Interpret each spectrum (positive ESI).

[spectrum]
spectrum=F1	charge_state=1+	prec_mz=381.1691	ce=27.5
1) {91.0547, 9} C7H7+
2) {135.0440, 17} C8H7O2+
3) {137.0596, 100} C8H9O2+
4) {151.0755, 7} C9H11O2+
5) {175.0752, 65} C11H11O2+
6) {189.0908, 17} C12H13O2+ loss of C11H12O3
7) {213.0910, 7} C14H13O2+ loss of C9H12O3
8) {227.1067, 12} C15H15O2+ loss of C8H10O3
9) {239.1063, 8} C16H15O2+ loss of C7H10O3
10) {257.1172, 12} C16H17O3+ loss of C7H8O2
Assignment: Composition C23H25O5+; not identified further. Estimated probability 0.99.

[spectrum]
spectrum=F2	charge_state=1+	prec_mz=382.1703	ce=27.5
1) {69.0342, 33} C4H5O+
2) {72.0451, 32} C3H6NO+
3) {85.0290, 45} C4H5O2+
4) {90.0555, 63} C3H8NO2+
5) {97.0288, 38} C5H5O2+
6) {109.0288, 34} C6H5O2+
7) {127.0395, 34} C6H7O3+
8) {184.0967, 27} C9H14NO3+ loss of C6H14O7
9) {202.1069, 100} C9H16NO4+ loss of C6H12O6
10) {220.1179, 70} C9H18NO5+ loss of C6H10O5
Assignment: Composition C15H28NO10+; not identified further. Estimated probability 0.99.

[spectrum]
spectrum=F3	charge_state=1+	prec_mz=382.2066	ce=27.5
1) {71.0498, 15} C4H7O+
2) {81.0704, 12} C6H9+
3) {85.0288, 5} C4H5O2+
4) {121.1013, 36} C9H13+
5) {123.1168, 10} C9H15+
6) {125.0597, 5} C7H9O2+
7) {139.1115, 16} C9H15O+
8) {167.1065, 21} C10H15O2+
9) {172.0759, 4}
10) {185.1171, 100} C10H17O3+ loss of C6H15NO6
Assignment: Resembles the [M+NH4]+ spectrum of [(2S,3R,4S,5S,6R)-3,4,5-trihydroxy-6-(hydroxymethyl)oxan-2-yl] (2E,6E)-8-hydroxy-2,6-dimethylocta-2,6-dienoate (CC(=CCO)CCC=C(C)C(=O)OC1OC(CO)C(O)C(O)C1O, m/z 364.1966); the precursor differs by +H2O. 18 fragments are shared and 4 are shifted. Ion formula C16H32NO9+. The link is tentative.

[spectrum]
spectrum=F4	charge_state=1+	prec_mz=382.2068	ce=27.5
1) {81.0704, 15} C6H9+
2) {85.0289, 23} C4H5O2+
3) {107.0858, 27} C8H11+
4) {109.1013, 17} C8H13+
5) {121.1013, 17} C9H13+
6) {125.0962, 16} C8H13O+
7) {139.1118, 18} C9H15O+
8) {167.1066, 59} C10H15O2+
9) {185.1173, 46} C10H17O3+ loss of C6H15NO6
10) {203.1276, 100} C10H19O4+ loss of C6H13NO5
Assignment: C16H32NO9+; most likely C16H28O9 as [M+NH4]+. No structure assigned. Estimated probability 0.98.

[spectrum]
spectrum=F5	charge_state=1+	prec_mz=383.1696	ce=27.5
1) {69.0342, 100} C4H5O+
2) {71.0498, 51} C4H7O+
3) {81.0341, 77} C5H5O+
4) {81.0704, 47} C6H9+
5) {85.0290, 48} C4H5O2+
6) {91.0547, 46} C7H7+
7) {93.0704, 52} C7H9+
8) {105.0703, 62} C8H9+
9) {107.0858, 46} C8H11+
10) {119.0858, 44} C9H11+
Assignment: Composition C19H27O8+; not identified further. Estimated probability 0.93.

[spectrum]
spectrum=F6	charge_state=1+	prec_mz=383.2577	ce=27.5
1) {81.0704, 26} C6H9+
2) {95.0860, 28} C7H11+
3) {105.0703, 32} C8H9+
4) {119.0857, 35} C9H11+
5) {123.1169, 24} C9H15+
6) {147.1167, 47} C11H15+
7) {165.0545, 81} C9H9O3+
8) {201.1636, 25} C15H21+ loss of C10H14O3
9) {203.1794, 100} C15H23+ loss of C10H12O3
10) {383.2573, 39} C25H35O3+ precursor
Assignment: Composition C25H35O3+; not identified further. Estimated probability 0.97.

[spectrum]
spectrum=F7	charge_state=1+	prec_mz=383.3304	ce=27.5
1) {67.0550, 54} C5H7+
2) {81.0705, 89} C6H9+
3) {93.0703, 48} C7H9+
4) {95.0861, 89} C7H11+
5) {105.0702, 57} C8H9+
6) {107.0859, 58} C8H11+
7) {109.1014, 68} C8H13+
8) {159.1169, 49} C12H15+
9) {365.3199, 69} C27H41+ loss of H2O
10) {383.3314, 100} C27H43O+ precursor
Assignment: Composition C27H43O+; not identified further. Likely class: Steroids and steroid derivatives. Estimated probability 1.00.

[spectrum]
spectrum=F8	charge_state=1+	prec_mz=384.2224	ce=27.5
1) {55.0550, 31} C4H7+
2) {71.0498, 15} C4H7O+
3) {81.0705, 45} C6H9+
4) {83.0498, 18} C5H7O+
5) {85.0289, 15} C4H5O2+
6) {97.0653, 15} C6H9O+
7) {107.0856, 13} C8H11+
8) {123.1169, 17} C9H15+
9) {151.1116, 100} C10H15O+
10) {169.1222, 83} C10H17O2+
Assignment: C16H34NO9+; most likely C16H30O9 as [M+NH4]+. No structure assigned. Estimated probability 0.97.

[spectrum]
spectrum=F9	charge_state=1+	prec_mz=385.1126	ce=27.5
1) {70.0658, 4}
2) {85.0289, 2}
3) {152.0470, 2}
4) {165.0181, 2}
5) {167.0699, 3}
6) {180.0418, 2}
7) {193.0131, 17} C9H5O5+ loss of C8H16O5
8) {208.0365, 47} C10H8O5+•
9) {223.0599, 100} C11H11O5+ loss of C6H10O5
10) {224.0638, 4}
Assignment: C17H21O10+ fits the precursor and fragments; [M+H]+ of C17H20O10. Structure not assigned.

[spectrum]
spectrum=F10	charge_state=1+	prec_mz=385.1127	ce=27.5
1) {105.0702, 51} C8H9+
2) {115.0544, 15} C9H7+
3) {123.0439, 7} C7H7O2+
4) {133.0648, 54} C9H9O+
5) {161.0597, 100} C10H9O2+
6) {167.0704, 24} C9H11O3+
7) {193.0859, 52} C11H13O3+ loss of C6H8O7
8) {207.0652, 9} C11H11O4+ loss of C6H10O6
9) {251.0913, 21} C13H15O5+ loss of C4H6O5
10) {261.0761, 11} C14H13O5+ loss of C3H8O5
Assignment: C17H21O10+; most likely C17H20O10 as [M+H]+. No structure assigned. Estimated probability 0.95.

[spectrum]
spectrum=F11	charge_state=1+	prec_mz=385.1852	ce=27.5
1) {85.0290, 15} C4H5O2+
2) {93.0704, 7} C7H9+
3) {105.0702, 7} C8H9+
4) {119.0858, 5} C9H11+
5) {121.1014, 8} C9H13+
6) {145.1011, 5} C11H13+
7) {163.1117, 10} C11H15O+
8) {181.1222, 5} C11H17O2+
9) {207.1591, 5} C10H23O4+ loss of C9H6O4
10) {223.1327, 100} C13H19O3+ loss of C6H10O5
Assignment: C19H29O8+; most likely C19H28O8 as [M+H]+. No structure assigned. Estimated probability 0.78.

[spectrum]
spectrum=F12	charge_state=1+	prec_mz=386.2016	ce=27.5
1) {69.0342, 11} C4H5O+
2) {73.0291, 10} C3H5O2+
3) {85.0290, 25} C4H5O2+
4) {97.0288, 15} C5H5O2+
5) {115.0392, 11} C5H7O3+
6) {123.0443, 7} C7H7O2+
7) {127.0389, 6} C6H7O3+
8) {133.0496, 12} C5H9O4+
9) {145.0494, 9} C6H9O4+
10) {167.0702, 100} C9H11O3+
Assignment: C15H32NO10+; most likely C15H28O10 as [M+NH4]+. No structure assigned. Estimated probability 0.98.

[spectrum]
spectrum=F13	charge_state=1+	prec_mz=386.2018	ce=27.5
1) {69.0343, 21} C4H5O+
2) {85.0290, 36} C4H5O2+
3) {87.0445, 8} C4H7O2+
4) {97.0289, 20} C5H5O2+
5) {115.0392, 21} C5H7O3+
6) {123.0441, 9} C7H7O2+
7) {127.0391, 10} C6H7O3+
8) {133.0495, 19} C5H9O4+
9) {145.0495, 17} C6H9O4+
10) {167.0703, 100} C9H11O3+
Assignment: C15H32NO10+; most likely C15H28O10 as [M+NH4]+. No structure assigned. Estimated probability 0.95.

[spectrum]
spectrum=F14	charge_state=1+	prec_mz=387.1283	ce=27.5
1) {123.0442, 5} C7H7O2+
2) {167.0703, 100} C9H11O3+
3) {168.0740, 2}
4) {193.0858, 4}
5) {211.0965, 3}
Assignment: Composition C17H23O10+; not identified further. Estimated probability 0.98.

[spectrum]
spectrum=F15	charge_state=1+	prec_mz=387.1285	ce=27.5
1) {85.0289, 5} C4H5O2+
2) {123.0440, 5} C7H7O2+
3) {124.0522, 2}
4) {167.0702, 100} C9H11O3+
5) {193.0856, 4}
6) {211.0964, 4}
Assignment: Composition C17H23O10+; not identified further. Estimated probability 0.98.

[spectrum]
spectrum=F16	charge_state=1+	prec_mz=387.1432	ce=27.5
1) {85.0291, 6} C4H5O2+
2) {122.0364, 8}
3) {137.0597, 100} C8H9O2+
4) {163.0753, 6} C10H11O2+
5) {167.0703, 24} C9H11O3+
6) {181.0494, 12} C9H9O4+
7) {193.0860, 7} C11H13O3+ loss of C10H10O4
8) {207.1378, 17} C13H19O2+ loss of C8H4O5
9) {357.1332, 13} C20H21O6+ loss of CH2O
10) {387.1434, 26} C21H23O7+ precursor
Assignment: Composition C21H23O7+; not identified further. Estimated probability 1.00.

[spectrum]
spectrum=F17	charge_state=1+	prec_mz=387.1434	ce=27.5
1) {122.0363, 7}
2) {137.0596, 100} C8H9O2+
3) {143.0489, 3}
4) {151.0389, 5} C8H7O3+
5) {167.0702, 11} C9H11O3+
6) {173.0597, 3}
7) {181.0493, 15} C9H9O4+
8) {191.0703, 5} C11H11O3+ loss of C10H12O4
9) {357.1328, 12} C20H21O6+ loss of CH2O
10) {387.1432, 27} C21H23O7+ precursor
Assignment: Composition C21H23O7+; not identified further. Estimated probability 1.00.

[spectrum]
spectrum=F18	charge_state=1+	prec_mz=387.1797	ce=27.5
1) {137.0597, 94} C8H9O2+
2) {151.0753, 100} C9H11O2+
3) {165.0547, 36} C9H9O3+
4) {167.0703, 39} C9H11O3+
5) {177.0911, 33} C11H13O2+
6) {189.0909, 71} C12H13O2+ loss of C10H14O4
7) {195.1015, 58} C11H15O3+ loss of C11H12O3
8) {203.1065, 33} C13H15O2+ loss of C9H12O4
9) {233.1169, 36} C14H17O3+ loss of C8H10O3
10) {369.1699, 38} C22H25O5+ loss of H2O
Assignment: Composition C22H27O6+; not identified further. Estimated probability 1.00.

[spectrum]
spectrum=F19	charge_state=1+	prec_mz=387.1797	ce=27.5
1) {79.0549, 6} C6H7+
2) {122.0363, 8}
3) {137.0596, 67} C8H9O2+
4) {151.0752, 8} C9H11O2+
5) {155.0703, 5} C8H11O3+
6) {165.0545, 100} C9H9O3+
7) {167.0702, 9} C9H11O3+
8) {181.0493, 12} C9H9O4+
9) {357.1328, 8} C20H21O6+ loss of C2H6
10) {387.1806, 5} C22H27O6+ precursor
Assignment: Composition C22H27O6+; not identified further. Estimated probability 0.99.

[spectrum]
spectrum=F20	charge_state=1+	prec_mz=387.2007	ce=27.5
1) {85.0290, 79} C4H5O2+
2) {97.0288, 28} C5H5O2+
3) {123.0806, 65} C8H11O+
4) {137.0596, 76} C8H9O2+
5) {145.0495, 41} C6H9O4+
6) {151.0752, 100} C9H11O2+
7) {163.1116, 64} C11H15O+
8) {181.1221, 41} C11H17O2+
9) {207.1378, 84} C13H19O2+ loss of C6H12O6
10) {387.2008, 66} C19H31O8+ precursor
Assignment: Composition C19H31O8+; not identified further. Estimated probability 0.98.

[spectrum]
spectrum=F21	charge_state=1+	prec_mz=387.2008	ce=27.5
1) {69.0342, 8} C4H5O+
2) {85.0290, 17} C4H5O2+
3) {97.0289, 5} C5H5O2+
4) {123.0440, 7} C7H7O2+
5) {127.0391, 5} C6H7O3+
6) {151.0753, 10} C9H11O2+
7) {163.1116, 29} C11H15O+
8) {167.0702, 100} C9H11O3+
9) {181.1222, 9} C11H17O2+
10) {207.1378, 13} C13H19O2+ loss of C6H12O6
Assignment: Composition C19H31O8+; not identified further. Estimated probability 1.00.

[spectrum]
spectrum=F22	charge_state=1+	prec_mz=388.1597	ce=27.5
1) {69.0343, 35} C4H5O+
2) {81.0341, 24} C5H5O+
3) {85.0290, 100} C4H5O2+
4) {87.0082, 38} C3H3O3+
5) {97.0289, 29} C5H5O2+
6) {105.0186, 67} C3H5O4+
7) {109.0287, 28} C6H5O2+
8) {127.0391, 72} C6H7O3+
9) {145.0496, 39} C6H9O4+
10) {231.0497, 27} C9H11O7+ loss of C8H15NO2
Assignment: C17H26NO9+; most likely C17H22O9 as [M+NH4]+. No structure assigned. Likely class: Organooxygen compounds. Estimated probability 0.99.
Candidates for C17H22O9 [M+NH4]+, with the chance of each: O=C(O)CC(=O)OCC1OC(OCCc2ccccc2)C(O)C(O)C1O (in silico): 0.15 | none of these: 0.85

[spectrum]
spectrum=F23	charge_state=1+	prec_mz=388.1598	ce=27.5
1) {69.0342, 36} C4H5O+
2) {81.0341, 27} C5H5O+
3) {85.0290, 49} C4H5O2+
4) {87.0082, 28} C3H3O3+
5) {97.0288, 69} C5H5O2+
6) {99.0445, 27} C5H7O2+
7) {127.0390, 100} C6H7O3+
8) {145.0495, 71} C6H9O4+
9) {231.0499, 60} C9H11O7+ loss of C8H15NO2
10) {249.0602, 24} C9H13O8+ loss of C8H13NO
Assignment: C17H26NO9+; most likely C17H22O9 as [M+NH4]+. No structure assigned. Likely class: Organooxygen compounds. Estimated probability 0.99.
Candidates for C17H22O9 [M+NH4]+, with the chance of each: O=C(O)CC(=O)OCC1OC(OCCc2ccccc2)C(O)C(O)C1O (in silico): 0.19 | none of these: 0.81

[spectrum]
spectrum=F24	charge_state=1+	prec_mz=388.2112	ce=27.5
1) {135.0438, 20} C8H7O2+
2) {137.0596, 25} C8H9O2+
3) {151.0753, 82} C9H11O2+
4) {165.0547, 42} C9H9O3+
5) {165.0910, 76} C10H13O2+
6) {166.0580, 26}
7) {166.0945, 29}
8) {255.1015, 19} C16H15O3+ loss of C6H15NO2
9) {270.1246, 32} C17H18O3+•
10) {301.1432, 100} C18H21O4+ loss of C4H9NO
Assignment: Composition C22H30NO5+; not identified further. Estimated probability 0.94.

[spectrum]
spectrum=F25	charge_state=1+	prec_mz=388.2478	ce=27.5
1) {56.0362, 17}
2) {60.9845, 15}
3) {70.0658, 14}
4) {91.0546, 25} C7H7+
5) {137.0601, 20} C8H9O2+
6) {148.1203, 15}
7) {151.0751, 82} C9H11O2+
8) {165.0912, 47} C10H13O2+
9) {179.1061, 100} C11H15O2+
10) {217.1229, 26} C14H17O2+ loss of C9H17NO2
Assignment: Composition C23H34NO4+; not identified further. Estimated probability 0.98.

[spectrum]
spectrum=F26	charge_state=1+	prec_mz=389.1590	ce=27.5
1) {55.0187, 39} C3H3O+
2) {103.0547, 15} C8H7+
3) {123.0442, 32} C7H7O2+
4) {131.0492, 19} C9H7O+
5) {137.0597, 37} C8H9O2+
6) {167.0702, 24} C9H11O3+
7) {177.0545, 42} C10H9O3+
8) {181.0494, 100} C9H9O4+
9) {209.0807, 60} C11H13O4+ loss of C10H12O3
10) {389.1595, 52} C21H25O7+ precursor
Assignment: Composition C21H25O7+; not identified further. Estimated probability 1.00.

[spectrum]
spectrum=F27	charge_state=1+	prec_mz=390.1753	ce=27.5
1) {85.0290, 10} C4H5O2+
2) {105.0700, 53} C8H9+
3) {115.0546, 10} C9H7+
4) {133.0648, 53} C9H9O+
5) {137.0596, 23}
6) {149.0593, 13} C9H9O2+
7) {161.0595, 100} C10H9O2+
8) {193.0855, 56} C11H13O3+ loss of C6H15NO6
9) {211.0960, 15} C11H15O4+ loss of C6H13NO5
10) {390.1802, 18} C17H28NO9+ precursor
Assignment: Formula C17H24O9, ion [M+NH4]+. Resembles Syringin (COc1cc(C=CCO)cc(OC)c1OC1OC(CO)C(O)C(O)C1O) but not peak for peak; possibly an isomer. Compound class: Organic oxygen compounds > Organooxygen compounds.

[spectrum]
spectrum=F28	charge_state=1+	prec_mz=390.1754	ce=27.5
1) {69.0342, 9} C4H5O+
2) {85.0289, 15} C4H5O2+
3) {97.0288, 8} C5H5O2+
4) {105.0702, 50} C8H9+
5) {115.0544, 10} C9H7+
6) {133.0647, 51} C9H9O+
7) {138.0914, 11}
8) {161.0597, 100} C10H9O2+
9) {166.0858, 21} C9H12NO2+
10) {193.0858, 60} C11H13O3+ loss of C6H15NO6
Assignment: Composition C17H28NO9+; not identified further. Estimated probability 1.00.

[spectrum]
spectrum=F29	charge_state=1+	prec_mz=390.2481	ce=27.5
1) {95.0860, 35} C7H11+
2) {105.0702, 72} C8H9+
3) {107.0859, 38} C8H11+
4) {119.0856, 54} C9H11+
5) {133.1011, 69} C10H13+
6) {135.1167, 47} C10H15+
7) {137.0597, 39} C8H9O2+
8) {167.0701, 31} C9H11O3+
9) {175.1481, 100} C13H19+
10) {372.1556, 45}
Assignment: C19H36NO7+; most likely C19H32O7 as [M+NH4]+. No structure assigned. Estimated probability 0.90.

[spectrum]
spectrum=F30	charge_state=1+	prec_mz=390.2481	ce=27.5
1) {79.0549, 24} C6H7+
2) {81.0706, 23} C6H9+
3) {93.0705, 22} C7H9+
4) {95.0859, 26} C7H11+
5) {105.0702, 63} C8H9+
6) {107.0859, 36} C8H11+
7) {119.0855, 62} C9H11+
8) {133.1012, 78} C10H13+
9) {135.1166, 50} C10H15+
10) {175.1480, 100} C13H19+
Assignment: C19H36NO7+; most likely C19H32O7 as [M+NH4]+. No structure assigned. Estimated probability 0.92.

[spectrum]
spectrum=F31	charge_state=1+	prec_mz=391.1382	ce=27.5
1) {91.0546, 8} C7H7+
2) {121.0648, 11} C8H9O+
3) {137.0596, 100} C8H9O2+
4) {149.0596, 28} C9H9O2+
5) {161.0598, 9} C10H9O2+
6) {179.0704, 10} C10H11O3+
7) {193.0495, 12} C10H9O4+ loss of C10H14O4
8) {273.1118, 19} C16H17O4+ loss of C4H6O4
9) {329.1013, 12} C18H17O6+ loss of C2H6O2
10) {391.1411, 12} C20H23O8+ precursor
Assignment: Composition C20H23O8+; not identified further. Estimated probability 1.00.

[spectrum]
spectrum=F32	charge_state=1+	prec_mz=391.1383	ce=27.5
1) {91.0547, 10} C7H7+
2) {121.0649, 10} C8H9O+
3) {137.0596, 100} C8H9O2+
4) {149.0596, 30} C9H9O2+
5) {161.0595, 9} C10H9O2+
6) {179.0702, 11} C10H11O3+
7) {193.0494, 10} C10H9O4+ loss of C10H14O4
8) {273.1120, 20} C16H17O4+ loss of C4H6O4
9) {329.1016, 11} C18H17O6+ loss of C2H6O2
10) {391.1400, 9} C20H23O8+ precursor
Assignment: Composition C20H23O8+; not identified further. Estimated probability 1.00.

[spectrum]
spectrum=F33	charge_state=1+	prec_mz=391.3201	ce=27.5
1) {55.0187, 12} C3H3O+
2) {55.0550, 17} C4H7+
3) {57.0707, 20} C4H9+
4) {69.0706, 33} C5H9+
5) {83.0861, 23} C6H11+
6) {97.1017, 11} C7H13+
7) {109.0287, 15} C6H5O2+
8) {127.0390, 100} C6H7O3+
9) {183.1017, 17} C10H15O3+
10) {391.3202, 18} C25H43O3+ precursor
Assignment: Composition C25H43O3+; not identified further. Estimated probability 0.92.

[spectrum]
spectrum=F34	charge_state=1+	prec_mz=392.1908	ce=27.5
1) {79.0548, 6} C6H7+
2) {85.0290, 10} C4H5O2+
3) {103.0544, 6} C8H7+
4) {105.0702, 7} C8H9+
5) {107.0494, 46} C7H7O+
6) {135.0805, 18} C9H11O+
7) {163.0752, 34} C10H11O2+
8) {167.0702, 100} C9H11O3+
9) {195.1015, 36} C11H15O3+ loss of C6H15NO6
10) {213.1119, 90} C11H17O4+ loss of C6H13NO5
Assignment: C17H30NO9+; most likely C17H26O9 as [M+NH4]+. No structure assigned. Likely class: Organooxygen compounds. Estimated probability 0.99.
Candidates for C17H26O9 [M+NH4]+, with the chance of each: Dihydrosyringin, COc1cc(CCCO)cc(OC)c1OC1OC(CO)C(O)C(O)C1O: 0.47 | none of these: 0.53

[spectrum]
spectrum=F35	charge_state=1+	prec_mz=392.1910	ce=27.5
1) {85.0289, 7} C4H5O2+
2) {122.0602, 9} C7H8NO+
3) {138.0915, 5} C8H12NO+
4) {140.0705, 13} C7H10NO2+
5) {154.0861, 22} C8H12NO2+
6) {166.1227, 6} C10H16NO+
7) {176.1068, 5} C11H14NO+
8) {194.1173, 13} C11H16NO2+ loss of C6H14O7
9) {212.1279, 8} C11H18NO3+ loss of C6H12O6
10) {230.1384, 100} C11H20NO4+ loss of C6H10O5
Assignment: C17H30NO9+; most likely C17H29NO9 as [M+H]+. No structure assigned. Estimated probability 0.96.

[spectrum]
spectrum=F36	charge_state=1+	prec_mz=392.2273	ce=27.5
1) {70.0658, 14}
2) {85.0290, 26} C4H5O2+
3) {93.0702, 15} C7H9+
4) {107.0859, 67} C8H11+
5) {109.0650, 12} C7H9O+
6) {109.1013, 16} C8H13+
7) {133.1012, 54} C10H13+
8) {137.0597, 28} C8H9O2+
9) {151.1116, 100} C10H15O+
10) {169.1221, 14} C10H17O2+
Assignment: Composition C18H34NO8+; not identified further. Estimated probability 0.95.

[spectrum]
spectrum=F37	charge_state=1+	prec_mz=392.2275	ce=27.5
1) {69.0343, 32} C4H5O+
2) {81.0705, 35} C6H9+
3) {85.0290, 73} C4H5O2+
4) {86.0970, 48} C5H12N+
5) {136.1120, 36} C9H14N+
6) {194.1541, 41} C12H20NO+ loss of C6H14O7
7) {212.1641, 45} C12H22NO2+ loss of C6H12O6
8) {230.1175, 87}
9) {230.1750, 100} C12H24NO3+ loss of C6H10O5
10) {392.2266, 81} C18H34NO8+ precursor
Assignment: Composition C18H34NO8+; not identified further. Estimated probability 0.91.

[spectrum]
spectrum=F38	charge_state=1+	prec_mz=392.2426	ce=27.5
1) {121.0650, 7} C8H9O+
2) {146.0726, 7}
3) {151.0753, 100} C9H11O2+
4) {173.0961, 8} C12H13O+
5) {177.0909, 45} C11H13O2+
6) {188.1198, 9}
7) {190.0989, 8}
8) {205.1224, 14} C13H17O2+ loss of C9H17NO3
9) {219.1379, 61} C14H19O2+ loss of C8H15NO3
10) {357.2058, 30} C22H29O4+ loss of H2O + NH3
Assignment: C22H34NO5+; most likely C22H30O5 as [M+NH4]+. No structure assigned. Estimated probability 0.99.

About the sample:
Study organism: Cinnamomum camphora
Acquired on: Q Exactive
Study: Reference metabolome of Cinnamomum camphora, several tissues, redundant spectra removed
